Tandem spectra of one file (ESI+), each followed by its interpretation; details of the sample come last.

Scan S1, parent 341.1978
86.0969 8 C5H12N+
155.1178 4 C8H15N2O+
159.0921 35 C10H11N2+
171.0918 59 C11H11N2+
183.0919 15 C12H11N2+
195.1132 5 C10H15N2O2+
196.1164 6
200.1194 13 C12H14N3+
210.0655 4
219.1130 6 C12H15N2O2+
228.1143 7 C13H14N3O+
256.1089 5 C14H14N3O2+
324.1708 10 C19H22N3O2+
341.1976 100 C19H25N4O2+ (precursor)
Assignment: C19H25N4O2+; most likely C19H24N4O2 as [M+H]+. No structure assigned. (p = 0.85). Observed at 150 s.

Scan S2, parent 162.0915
84.0450 3
91.0548 48 C7H7+
117.0702 94 C9H9+
119.0858 9 C9H11+
120.0811 8 C8H10N+
144.0809 4 C10H10N+
145.0649 100 C10H9O+
155.0605 12
162.0915 69 C10H12NO+ (precursor)
Assignment: Ion formula C10H12NO+; adduct and structure open. (p = 0.99). Observed at 143 s.

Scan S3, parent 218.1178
56.0502 4 C3H6N+
70.0658 3 C4H8N+
98.0605 6 C5H8NO+
105.0339 8 C7H5O+
112.0760 4 C6H10NO+
122.0603 3 C7H8NO+
129.0702 4 C10H9+
140.0707 40 C7H10NO2+
155.0856 4 C12H11+
172.1121 7 C12H14N+
173.0964 3 C12H13O+
200.1071 24 C13H14NO+
201.0912 5 C13H13O2+
218.1176 100 C13H16NO2+ (precursor)
Assignment: C13H16NO2+; most likely C13H15NO2 as [M+H]+. No structure assigned. (p = 0.99). Observed at 154 s.
Ranked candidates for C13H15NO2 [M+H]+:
- 0.35 3-benzoylazepan-2-one, O=C1NCCCCC1C(=O)c1ccccc1
- 0.04 3-phenacylpiperidin-2-one, O=C(CC1CCCNC1=O)c1ccccc1 (in silico)
- 0.61 something else

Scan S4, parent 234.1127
82.0658 7 C5H8N+
86.0606 19 C4H8NO+
91.0549 13 C7H7+
103.0547 6 C8H7+
105.0336 6 C7H5O+
120.0812 8 C8H10N+
121.0843 9
131.0493 96 C9H7O+
143.0857 6 C11H11+
160.1122 6 C11H14N+
188.1071 100 C12H14NO+
189.1468 5
216.1019 20 C13H14NO2+
219.1040 5
Assignment: C13H16NO3+; most likely C13H15NO3 as [M+H]+. No structure assigned. (p = 0.86). Observed at 150 s.

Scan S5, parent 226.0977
130.0653 3 C9H8N+
156.0812 1 C11H10N+
157.0762 15 C10H9N2+
182.0842 1
183.0911 2
198.1031 5 C12H12N3+
226.0976 100 C13H12N3O+ (precursor)
Assignment: C13H12N3O+; most likely C13H11N3O as [M+H]+. No structure assigned. (p = 0.93). Observed at 148 s.
Ranked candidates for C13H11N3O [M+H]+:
- 0.48 5-[(Z)-indol-3-ylidenemethyl]-2-methyl-1H-imidazol-4-ol, Cc1nc(O)c(C=C2C=Nc3ccccc32)[nH]1
- 0.18 5-(indol-2-ylidenemethyl)-2-methyl-1H-imidazol-4-ol, Cc1nc(O)c(C=C2C=c3ccccc3=N2)[nH]1
- 0.34 something else

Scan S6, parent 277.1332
70.0657 5 C4H8N+
86.0968 12
91.0549 9 C7H7+
105.0701 11 C8H9+
119.0735 17 C8H9N+•
130.0654 16 C9H8N+
144.0811 12 C10H10N+
145.0890 13 C10H11N+•
158.0602 100 C10H8NO+
158.0825 4
234.0920 4 C16H12NO+
259.1242 4
260.1075 10 C18H14NO+
277.1345 31 C18H17N2O+ (precursor)
Assignment: Ion formula C18H17N2O+; adduct and structure open. (p = 1.00). Observed at 147 s.

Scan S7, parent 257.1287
84.0813 100 C5H10N+
146.0601 35 C9H8NO+
257.1284 69 C15H17N2O2+ (precursor)
Assignment: Ion formula C15H17N2O2+; adduct and structure open. (p = 0.99). Observed at 146 s.

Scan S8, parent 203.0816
65.0390 3 C5H5+
82.0656 3 C5H8N+
94.0289 2 C5H4NO+
94.0415 2 C6H6O+•
110.0475 2 C5H6N2O+•
110.0603 14 C6H8NO+
111.0440 2 C6H7O2+
111.0555 2 C5H7N2O+
130.0651 6 C9H8N+
148.0756 2 C9H10NO+
175.0865 12 C10H11N2O+
185.0719 2 C11H9N2O+
185.1077 12
203.0815 100 C11H11N2O2+ (precursor)
Assignment: Ion formula C11H11N2O2+; adduct and structure open. May be an in-source fragment. (p = 0.98). Observed at 146 s.

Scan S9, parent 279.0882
95.0243 3 C4H3N2O+
106.0655 16
113.0347 6 C4H5N2O2+
146.0598 5 C9H8NO+
149.1075 8
155.0605 22 C10H7N2+
183.0555 43 C11H7N2O+
185.0712 13 C11H9N2O+
192.1131 4
201.0663 20 C11H9N2O2+
229.0610 41
237.1020 4
251.1368 4
279.0870 100 C15H11N4O2+ (precursor)
Assignment: C15H11N4O2+; most likely C15H10N4O2 as [M+H]+. No structure assigned. (p = 0.99). Observed at 156 s.
Ranked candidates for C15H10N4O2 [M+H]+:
- 0.16 O=C(c1cnc[nH]1)c1nccc2c1[nH]c1ccc(O)cc12 (in silico)
- 0.03 O=C(c1cnc[nH]1)c1nc(O)cc2c1[nH]c1ccccc12 (in silico)
- 0.81 something else

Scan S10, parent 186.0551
72.0814 2
74.0970 2
75.1004 2
86.0970 3
87.1005 2
115.0546 3 C9H7+
116.0498 12 C8H6N+
130.0653 8 C9H8N+
134.0602 5
141.1104 2
142.0654 4 C10H8N+
144.0446 49 C9H6NO+
168.0454 4 C11H6NO+
186.0554 100 C11H8NO2+ (precursor)
Assignment: Ion formula C11H8NO2+; adduct and structure open. (p = 1.00). Observed at 155 s.

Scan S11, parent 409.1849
70.0659 4 C4H8N+
74.0969 12 C4H12N+
96.0063 5 C2H3NNaO2+
153.1000 100 C6H14N2NaO+
179.0791 6 C7H12N2NaO2+
224.1451 6
235.0852 7 C13H12N2NaO+
251.0798 8 C13H12N2NaO2+
297.0883 4
336.1241 3
336.1685 49 C18H23N3NaO2+
358.1149 7
365.1971 18
409.1821 24 C20H26N4NaO4+ (precursor)
Assignment: C20H26N4NaO4+; most likely C20H26N4O4 as [M+Na]+. No structure assigned. (p = 0.97). Observed at 157 s.

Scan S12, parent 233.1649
70.0658 3
86.0608 5 C4H8NO+
86.0971 24 C5H12N+
103.0544 2
105.0704 18 C8H9+
120.0448 3
120.0811 100 C8H10N+
121.0650 2
131.0495 4
132.0811 9 C9H10N+
146.0968 3
188.1436 55 C13H18N+
233.1651 12 C14H21N2O+ (precursor)
Assignment: Ion formula C14H21N2O+; adduct and structure open. (p = 0.99). Observed at 155 s.

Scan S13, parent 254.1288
97.0766 2
105.0704 2
109.0765 9 C6H9N2+
118.0657 3
122.0842 81 C7H10N2+•
156.0119 3
197.1077 5 C13H13N2+
226.1341 34 C14H16N3+
237.1103 7
254.1290 100 C15H16N3O+ (precursor)
Assignment: Tentative composition C15H16N3O+. (p = 0.50). Observed at 157 s.

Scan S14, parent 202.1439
71.0498 17 C4H7O+
86.0970 100 C5H12N+
132.1021 43 C6H14NO2+
156.1384 4
174.1040 2
Assignment: C10H20NO3+; most likely C10H19NO3 as [M+H]+. No structure assigned. (p = 1.00). Observed at 144 s.

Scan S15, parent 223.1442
82.0658 25 C5H8N+
94.0290 2
123.0808 3
128.0707 5 C6H10NO2+
138.1279 5 C9H16N+
139.0868 4
167.1545 26 C10H19N2+
177.1391 3
181.0599 2
195.1141 4
195.1494 100 C11H19N2O+
223.1447 25 C12H19N2O2+ (precursor)
Assignment: Ion formula C12H19N2O2+; adduct and structure open. Class: Carboxylic acids and derivatives. (p = 1.00). Observed at 144 s.

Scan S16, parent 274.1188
69.0342 7 C4H5O+
86.0609 6 C4H8NO+
112.0395 11 C5H6NO2+
130.0500 35 C5H8NO3+
144.0810 9 C10H10N+
172.0393 7 C10H6NO2+
172.1045 4
189.0662 3
190.0496 7 C10H8NO3+
201.0663 4 C11H9N2O2+
219.0756 3
229.0974 100 C13H13N2O2+
229.1336 4
257.0922 58 C14H13N2O3+
Assignment: Ion formula C14H16N3O3+; adduct and structure open. (p = 0.99). Observed at 143 s.

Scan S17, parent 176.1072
85.0529 2
91.0548 14 C7H7+
98.0603 2 C5H8NO+
117.0700 2 C9H9+
118.0654 3 C8H8N+
129.0703 1 C10H9+
130.0654 9 C9H8N+
131.0858 24 C10H11+
133.0648 2 C9H9O+
148.0971 1
158.0602 3
158.0963 2 C11H12N+
159.0806 12 C11H11O+
176.1071 100 C11H14NO+ (precursor)
Assignment: Ion formula C11H14NO+; adduct and structure open. (p = 1.00). Observed at 154 s.

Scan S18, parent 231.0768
86.0606 2
91.0547 12 C7H7+
113.0713 17
114.0552 2
118.0654 10 C8H8N+
120.0810 4
203.1179 6
214.0500 100 C12H8NO3+
218.9878 2
Assignment: Ion formula C12H11N2O3+; adduct and structure open. (p = 0.95). Observed at 147 s.

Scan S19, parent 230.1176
57.0706 5 C4H9+
69.0340 3
85.0654 7 C5H9O+
105.0703 20 C8H9+
156.0806 2
159.1040 2
160.1120 6 C11H14N+
170.0603 5 C11H8NO+
182.1003 3
184.1121 4 C13H14N+
188.1066 8 C12H14NO+
212.1072 100 C14H14NO+
213.0907 5 C14H13O2+
230.1183 16 C14H16NO2+ (precursor)
Assignment: C14H16NO2+; most likely C14H15NO2 as [M+H]+. No structure assigned. (p = 0.86). Observed at 151 s.
Ranked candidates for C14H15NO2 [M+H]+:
- 0.06 1-(1H-indol-3-yl)-4-methylpentane-1,2-dione, CC(C)CC(=O)C(=O)c1c[nH]c2ccccc12
- 0.04 C#Cc1ccccc1NC(=O)CCCC(C)=O (in silico)
- 0.90 something else

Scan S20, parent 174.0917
91.0547 9 C7H7+
96.0450 2 C5H6NO+
118.0654 2 C8H8N+
129.0701 17 C10H9+
131.0732 4
131.0856 12 C10H11+
132.0810 10 C9H10N+
146.0601 1 C9H8NO+
146.0966 3 C10H12N+
156.0809 3 C11H10N+
157.0649 3 C11H9O+
159.0679 2 C10H9NO+•
159.1043 1
174.0915 100 C11H12NO+ (precursor)
Assignment: C11H12NO+; most likely C11H11NO as [M+H]+. No structure assigned. (p = 0.72). Observed at 156 s.

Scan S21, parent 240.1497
60.0355 1
60.0394 1
130.0657 1 C9H8N+
157.0763 13 C10H9N2+
171.0919 1 C11H11N2+
184.0871 7 C11H10N3+
210.1028 2 C13H12N3+
211.1106 6 C13H13N3+•
222.0741 1
240.1491 100 C15H18N3+ (precursor)
Assignment: Tentative composition C15H18N3+. (p = 0.83). Observed at 141 s.
Ranked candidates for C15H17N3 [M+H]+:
- 0.13 CCC(C)c1ncc(-c2c[nH]c3ccccc23)[nH]1 (in silico)
- 0.87 something else

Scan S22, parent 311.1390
70.0658 20 C4H8N+
84.9604 10
121.0652 13 C8H9O+
130.0652 5 C9H8N+
147.0443 7 C9H7O2+
182.0971 10 C13H12N+
186.0912 7 C12H12NO+
196.1125 15 C14H14N+
209.1067 10
214.0863 100 C13H12NO2+
223.1233 16 C15H15N2+
247.1233 7 C17H15N2+
283.1447 31 C17H19N2O2+
311.1392 54 C18H19N2O3+ (precursor)
Assignment: Tentative composition C18H19N2O3+. This ion alone may not settle the call. (p = 0.54). Observed at 145 s.

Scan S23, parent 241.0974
68.0502 4 C4H6N+
69.0579 4
91.0547 5 C7H7+
97.0527 5
103.0546 5 C8H7+
114.0552 4 C5H8NO2+
123.0555 70 C6H7N2O+
150.1157 3
170.0969 4 C12H12N+
185.1078 3 C12H13N2+
197.1072 3 C13H13N2+
213.1024 47 C13H13N2O+
223.0872 3
241.0972 100 C14H13N2O2+ (precursor)
Assignment: Ion formula C14H13N2O2+; adduct and structure open. (p = 0.98). Observed at 150 s.

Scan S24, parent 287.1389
83.0609 7 C4H7N2+
86.0971 5 C5H12N+
93.0706 4 C7H9+
121.0651 100 C8H9O+
125.0712 15 C6H9N2O+
130.0653 3
160.0760 4
203.1182 26 C12H15N2O+
204.1020 15 C12H14NO2+
242.1291 5
245.1288 75 C14H17N2O2+
269.1282 4 C16H17N2O2+
269.1651 3
287.1389 5 C16H19N2O3+ (precursor)
Assignment: Ion formula C16H19N2O3+; adduct and structure open. (p = 0.98). Observed at 149 s.

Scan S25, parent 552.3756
70.0658 100 C4H8N+
86.0969 31 C5H12N+
98.0605 3
139.0867 4 C7H11N2O+
183.1492 26 C10H19N2O+
211.1440 33 C11H19N2O2+
229.1548 67 C11H21N2O3+
324.2279 5
Assignment: C28H50N5O6+; most likely C28H49N5O6 as [M+H]+. No structure assigned. (p = 0.99). Observed at 157 s.
Ranked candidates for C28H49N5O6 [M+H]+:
- 0.22 CC(C)CC(N)C(=O)N1CCCC1C(=O)NC(CC(C)C)C(=O)N1CCCC1C(=O)NC(CC(C)C)C(=O)O
- 0.14 CCC(C)C(N)C(=O)N1CCCC1C(=O)NC(C(=O)N1CCCC1C(=O)NC(C(=O)O)C(C)CC)C(C)CC (in silico)
- 0.64 something else

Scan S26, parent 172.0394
57.0705 1
60.0814 1
65.0392 1
72.0449 1
89.0389 1 C7H5+
89.0715 1
92.0498 1
116.0498 20 C8H6N+
132.0443 1
134.0602 7
144.0445 19 C9H6NO+
144.0806 1
148.9771 1
172.0393 100 C10H6NO2+ (precursor)
Assignment: Ion formula C10H6NO2+; adduct and structure open. (p = 0.99). Observed at 146 s.

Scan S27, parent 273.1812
57.0342 5 C3H5O+
57.0706 10 C4H9+
111.0807 9 C7H11O+
121.0650 9 C8H9O+
125.0963 8 C8H13O+
153.0907 14 C9H13O2+
154.0861 9 C8H12NO2+
156.1384 6 C9H18NO+
170.1175 5 C9H16NO2+
171.1017 100 C9H15O3+
179.0709 5
238.1440 6 C13H20NO3+
255.1685 11
256.1550 15 C13H22NO4+
Assignment: Tentative composition C13H25N2O4+. (p = 0.77). Observed at 143 s.

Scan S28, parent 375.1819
74.0970 28 C4H12N+
91.0551 7 C7H7+
120.0812 8 C8H10N+
159.0916 44 C10H11N2+
171.0918 62 C11H11N2+
183.0923 18 C12H11N2+
185.1075 5 C12H13N2+
189.1031 7 C11H13N2O+
200.1185 14 C12H14N3+
221.8843 10
228.1132 4 C13H14N3O+
256.1082 6 C14H14N3O2+
358.1552 15 C22H20N3O2+
375.1821 100 C22H23N4O2+ (precursor)
Assignment: C22H23N4O2+; most likely C22H22N4O2 as [M+H]+. No structure assigned. (p = 0.91). Observed at 152 s.

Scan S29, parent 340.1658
107.0496 17 C7H7O+
136.0633 5
168.0533 3
219.1008 2
233.1160 13 C12H15N3O2+•
234.1238 100 C12H16N3O2+
294.1604 3
312.1702 3
340.1660 47 C19H22N3O3+ (precursor)
Assignment: C19H22N3O3+; most likely C19H21N3O3 as [M+H]+. No structure assigned. (p = 0.81). Observed at 153 s.

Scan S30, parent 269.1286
167.0731 3
183.0909 2
196.1122 12 C14H14N+
206.0965 3
223.1231 7 C15H15N2+
241.1335 100 C15H17N2O+
252.1018 2
269.1284 65 C16H17N2O2+ (precursor)
Assignment: C16H17N2O2+; most likely C16H16N2O2 as [M+H]+. No structure assigned. (p = 0.96). Observed at 141 s.
Ranked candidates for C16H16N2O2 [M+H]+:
- 0.35 1-butyl-9H-pyrido[3,4-b]indole-3-carboxylic acid, CCCCc1nc(C(=O)O)cc2c1[nH]c1ccccc12
- 0.12 CC(C)Cc1nc(C(=O)O)cc2c1[nH]c1ccccc12 (in silico)
- 0.53 something else

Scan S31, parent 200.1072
74.0969 1
91.0547 1
115.0546 4 C9H7+
117.0702 1
122.0603 4 C7H8NO+
129.0701 21 C10H9+
143.0854 1
155.0856 6 C12H11+
157.1013 12 C12H13+
158.0966 5 C11H12N+
172.0779 1
172.1122 46 C12H14N+
182.0966 7 C13H12N+
200.1071 100 C13H14NO+ (precursor)
Assignment: Ion formula C13H14NO+; adduct and structure open. (p = 1.00). Observed at 151 s.

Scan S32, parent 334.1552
130.0653 100 C9H8N+ indolylmethyl (quinolinium)
144.0809 27 C10H10N+
146.0601 2 C9H8NO+
188.0708 14 C11H10NO2+ (piece *C(Cc1c[nH]c2ccccc12)C(=O)O)
190.1227 2
205.0968 2 C11H13N2O2+
217.0971 4 C12H13N2O2+
Assignment: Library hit: C(c1c[nH]c2ccccc12)C(NCc1c[nH]c2ccccc12)C(=O)O; C20H19N3O2; [M+H]+. Observed at 152 s.

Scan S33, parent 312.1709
118.0655 6 C8H8N+
121.0762 9 C7H9N2+
123.0921 4
130.0651 6 C9H8N+
147.0922 5 C9H11N2+
149.1077 14 C9H13N2+
159.0919 19 C10H11N2+
177.1024 32 C10H13N2O+
195.1133 10 C10H15N2O2+
238.1343 7 C15H16N3+
250.1343 4
276.1499 31 C18H18N3+
294.1604 100 C18H20N3O+
312.1706 87 C18H22N3O2+ (precursor)
Assignment: Ion formula C18H22N3O2+; adduct and structure open. (p = 1.00). Observed at 154 s.

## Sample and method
Sample origin: Bacillus subtilis
Sample: treatment: untreated control
Dataset: ChemProp2-Xenobiotic Metabolism
Tags: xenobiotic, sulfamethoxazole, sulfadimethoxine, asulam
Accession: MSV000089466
